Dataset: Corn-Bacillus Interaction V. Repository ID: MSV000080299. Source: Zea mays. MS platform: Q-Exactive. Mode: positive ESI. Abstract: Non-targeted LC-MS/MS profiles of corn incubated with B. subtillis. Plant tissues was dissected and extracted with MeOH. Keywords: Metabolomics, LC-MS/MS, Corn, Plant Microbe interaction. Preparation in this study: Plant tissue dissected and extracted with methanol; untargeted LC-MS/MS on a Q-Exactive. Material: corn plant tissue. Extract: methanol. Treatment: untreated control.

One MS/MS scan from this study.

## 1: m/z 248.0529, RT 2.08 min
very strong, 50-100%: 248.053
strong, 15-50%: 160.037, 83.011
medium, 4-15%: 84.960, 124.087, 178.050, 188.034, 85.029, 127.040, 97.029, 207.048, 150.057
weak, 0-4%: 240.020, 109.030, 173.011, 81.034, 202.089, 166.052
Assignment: Likely formula C10H11NO5 ([M+Na]+, ion C10H11NNaO5+). Another ion of the same compound would help confirm this. Estimated probability 0.91.
Peak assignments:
  248.053 = C10H11NNaO5+ (precursor)
  188.034 = C10H6NO3+ loss of H5NaO2
  178.050 = C9H8NO3+ loss of CH3NaO2
  160.037 = C7H7NNaO2+ loss of C3H4O3
  97.029 = C5H5O2+
  85.029 = C4H5O2+
  83.011 = C2H4NaO2+
  81.034 = C5H5O+
